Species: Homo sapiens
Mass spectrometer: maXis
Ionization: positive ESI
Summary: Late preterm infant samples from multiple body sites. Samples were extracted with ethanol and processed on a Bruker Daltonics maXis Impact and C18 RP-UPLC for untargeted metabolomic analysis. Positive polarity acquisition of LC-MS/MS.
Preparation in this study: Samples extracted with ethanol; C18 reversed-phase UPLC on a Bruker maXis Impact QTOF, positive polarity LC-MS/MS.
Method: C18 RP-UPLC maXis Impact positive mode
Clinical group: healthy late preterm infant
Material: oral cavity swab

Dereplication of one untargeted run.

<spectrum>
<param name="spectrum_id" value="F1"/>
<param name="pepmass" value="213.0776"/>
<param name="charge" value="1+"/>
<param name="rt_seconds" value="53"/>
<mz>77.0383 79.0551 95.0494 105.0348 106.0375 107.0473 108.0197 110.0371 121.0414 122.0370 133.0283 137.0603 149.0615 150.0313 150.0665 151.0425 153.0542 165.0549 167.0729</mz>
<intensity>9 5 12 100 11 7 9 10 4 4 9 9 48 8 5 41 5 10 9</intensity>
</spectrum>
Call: C10H13O5+; most likely C10H12O5 as [M+H]+. No structure assigned. Estimated probability 0.92.
Annotated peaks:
77.0383 = C6H5+
79.0551 = C6H7+
95.0494 = C6H7O+
105.0348 = C7H5O+
133.0283 = C8H5O2+
137.0603 = C8H9O2+
149.0615 = C9H9O2+
153.0542 = C8H9O3+
165.0549 = C9H9O3+

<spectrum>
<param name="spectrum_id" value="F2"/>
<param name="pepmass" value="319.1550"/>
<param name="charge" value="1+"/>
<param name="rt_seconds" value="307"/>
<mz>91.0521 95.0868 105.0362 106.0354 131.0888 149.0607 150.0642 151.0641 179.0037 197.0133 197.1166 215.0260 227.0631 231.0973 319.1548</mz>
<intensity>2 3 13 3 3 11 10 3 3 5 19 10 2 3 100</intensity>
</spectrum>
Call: C16H24NaO5+; most likely C16H24O5 as [M+Na]+. No structure assigned. Class: Benzene and substituted derivatives. Estimated probability 0.95.
Annotated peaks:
95.0868 = C7H11+
149.0607 = C9H9O2+
231.0973 = C12H16NaO3+
319.1548 = C16H24NaO5+ precursor
Structure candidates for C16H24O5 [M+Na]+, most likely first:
2-[2-(2-propoxyethoxy)ethoxy]ethyl benzoate, CCCOCCOCCOCCOC(=O)c1ccccc1 (in silico) (13%)
2-[2-(2-hydroxypropoxy)propoxy]propyl benzoate, CC(O)COC(C)COC(C)COC(=O)c1ccccc1 (8%)
CC(CO)OCC(C)OCC(C)OC(=O)c1ccccc1 (6%)
2-[2-(2-propan-2-yloxyethoxy)ethoxy]ethyl benzoate, CC(C)OCCOCCOCCOC(=O)c1ccccc1 (5%)
other (68%)

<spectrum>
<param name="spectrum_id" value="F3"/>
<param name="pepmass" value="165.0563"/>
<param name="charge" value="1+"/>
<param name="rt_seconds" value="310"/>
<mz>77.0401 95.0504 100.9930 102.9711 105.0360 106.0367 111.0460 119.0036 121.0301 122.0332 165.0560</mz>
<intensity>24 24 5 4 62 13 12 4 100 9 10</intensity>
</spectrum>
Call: The ion is C9H9O3+. Estimated probability 1.00.
Annotated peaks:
77.0401 = C6H5+
95.0504 = C6H7O+
111.0460 = C6H7O2+
121.0301 = C7H5O2+
165.0560 = C9H9O3+ precursor

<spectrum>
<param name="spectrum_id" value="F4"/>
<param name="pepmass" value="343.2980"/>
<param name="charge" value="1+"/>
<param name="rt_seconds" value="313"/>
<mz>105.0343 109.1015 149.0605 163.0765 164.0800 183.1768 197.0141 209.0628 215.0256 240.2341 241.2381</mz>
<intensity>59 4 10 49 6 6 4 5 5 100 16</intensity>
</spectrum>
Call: The ion is C19H39N2O3+. Estimated probability 1.00.
Annotated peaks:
105.0343 = C7H5O+
109.1015 = C8H13+
149.0605 = C9H9O2+
163.0765 = C10H11O2+
183.1768 = C12H23O+
240.2341 = C15H30NO+

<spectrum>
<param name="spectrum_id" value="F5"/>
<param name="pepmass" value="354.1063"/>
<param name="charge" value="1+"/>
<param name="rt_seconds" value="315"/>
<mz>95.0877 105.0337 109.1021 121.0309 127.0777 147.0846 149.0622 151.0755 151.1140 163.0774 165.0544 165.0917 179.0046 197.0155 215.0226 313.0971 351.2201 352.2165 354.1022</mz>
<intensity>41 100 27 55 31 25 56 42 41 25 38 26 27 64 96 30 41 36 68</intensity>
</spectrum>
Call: Ion C16H18F2N3O2S+; neutral C16H17F2N3O2S, RDBE 9; structure open.
Annotated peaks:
109.1021 = C8H13+
121.0309 = C4H9O2S+
147.0846 = C7H15OS+
149.0622 = C6H13O2S+
151.0755 = C9H11O2+
165.0544 = C7H11F2S+
165.0917 = C10H13O2+
197.0155 = C8H3F2N2O2+

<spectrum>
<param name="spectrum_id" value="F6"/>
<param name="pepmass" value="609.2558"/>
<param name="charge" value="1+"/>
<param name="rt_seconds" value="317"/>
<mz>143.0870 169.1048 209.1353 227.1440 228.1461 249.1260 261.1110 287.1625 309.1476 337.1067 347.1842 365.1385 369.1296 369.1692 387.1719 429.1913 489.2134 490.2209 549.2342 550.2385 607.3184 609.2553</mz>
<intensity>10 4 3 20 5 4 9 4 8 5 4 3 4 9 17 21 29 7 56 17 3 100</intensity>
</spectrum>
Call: C28H42NaO13+; most likely C28H42O13 as [M+Na]+. No structure assigned. Estimated probability 0.95.
Annotated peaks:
143.0870 = C11H11+
209.1353 = C16H17+
227.1440 = C16H19O+
365.1385 = C13H26NaO10+
369.1296 = C19H22NaO6+
369.1692 = C20H26NaO5+
429.1913 = C22H30NaO7+
609.2553 = C28H42NaO13+ precursor

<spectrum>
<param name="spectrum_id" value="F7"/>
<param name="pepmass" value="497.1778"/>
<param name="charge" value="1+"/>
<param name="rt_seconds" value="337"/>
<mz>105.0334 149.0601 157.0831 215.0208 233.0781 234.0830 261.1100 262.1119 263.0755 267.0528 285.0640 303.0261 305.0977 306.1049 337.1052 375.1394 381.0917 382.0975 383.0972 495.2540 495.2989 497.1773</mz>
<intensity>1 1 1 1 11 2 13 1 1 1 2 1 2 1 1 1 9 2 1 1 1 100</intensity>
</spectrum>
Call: C25H30NaO9+; most likely C25H30O9 as [M+Na]+. No structure assigned. Estimated probability 0.93.
Annotated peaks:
105.0334 = C7H5O+
149.0601 = C9H9O2+
157.0831 = C6H14NaO3+
215.0208 = C8H7O7+
233.0781 = C11H14NaO4+
267.0528 = C12H11O7+
285.0640 = C12H13O8+
305.0977 = C14H18NaO6+
375.1394 = C18H24NaO7+
381.0917 = C19H18NaO7+
497.1773 = C25H30NaO9+ precursor

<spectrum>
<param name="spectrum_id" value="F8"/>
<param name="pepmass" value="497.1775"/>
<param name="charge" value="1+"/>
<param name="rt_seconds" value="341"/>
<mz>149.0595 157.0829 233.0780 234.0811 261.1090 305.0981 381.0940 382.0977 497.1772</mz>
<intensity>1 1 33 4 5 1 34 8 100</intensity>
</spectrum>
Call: C25H30NaO9+; most likely C25H30O9 as [M+Na]+. No structure assigned. Class: Benzene and substituted derivatives. Estimated probability 0.92.
Annotated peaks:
233.0780 = C11H14NaO4+
261.1090 = C13H18NaO4+
381.0940 = C19H18NaO7+
497.1772 = C25H30NaO9+ precursor

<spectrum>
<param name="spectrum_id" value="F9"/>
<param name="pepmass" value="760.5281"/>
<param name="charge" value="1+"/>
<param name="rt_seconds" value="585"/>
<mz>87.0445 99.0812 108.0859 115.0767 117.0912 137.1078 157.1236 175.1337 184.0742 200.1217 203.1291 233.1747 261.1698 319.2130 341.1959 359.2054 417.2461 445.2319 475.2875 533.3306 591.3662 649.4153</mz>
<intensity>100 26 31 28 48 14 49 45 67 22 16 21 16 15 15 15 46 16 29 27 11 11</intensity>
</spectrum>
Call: Lipid: PC O-36:8 (C44H74NO7P, [M+H]+). Sum composition; the individual chains are not resolved.
Annotated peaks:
87.0445 = C4H7O2+
99.0812 = C6H11O+
115.0767 = C6H11O2+
117.0912 = C6H13O2+
157.1236 = C9H17O2+
175.1337 = C9H19O3+
203.1291 = C10H19O4+
233.1747 = C12H25O4+
445.2319 = C22H38O7P+
475.2875 = C24H44O7P+

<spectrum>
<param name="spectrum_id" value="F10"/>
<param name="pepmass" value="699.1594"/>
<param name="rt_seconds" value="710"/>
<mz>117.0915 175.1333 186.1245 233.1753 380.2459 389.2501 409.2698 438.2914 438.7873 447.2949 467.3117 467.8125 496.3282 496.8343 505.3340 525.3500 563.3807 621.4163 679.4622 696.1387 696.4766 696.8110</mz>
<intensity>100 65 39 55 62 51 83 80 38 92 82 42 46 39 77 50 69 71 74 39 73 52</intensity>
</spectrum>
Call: No annotation.

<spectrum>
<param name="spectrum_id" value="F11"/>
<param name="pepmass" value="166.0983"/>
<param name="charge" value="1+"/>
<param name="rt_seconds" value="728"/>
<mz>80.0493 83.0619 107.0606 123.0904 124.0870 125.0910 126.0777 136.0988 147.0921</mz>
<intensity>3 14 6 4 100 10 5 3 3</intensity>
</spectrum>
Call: C8H12N3O+; most likely C8H11N3O as [M+H]+. No structure assigned. Estimated probability 0.95.
Annotated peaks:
83.0619 = C4H7N2+
107.0606 = C6H7N2+
123.0904 = C7H11N2+
124.0870 = C6H10N3+
Structure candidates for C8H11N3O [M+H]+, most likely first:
N-(4,6-dimethylpyrimidin-2-yl)acetamide, CC(=O)Nc1nc(C)cc(C)n1 (5%)
N-(2,5-dimethylpyrimidin-4-yl)acetamide, CC(=O)Nc1nc(C)ncc1C (in silico) (5%)
other (90%)
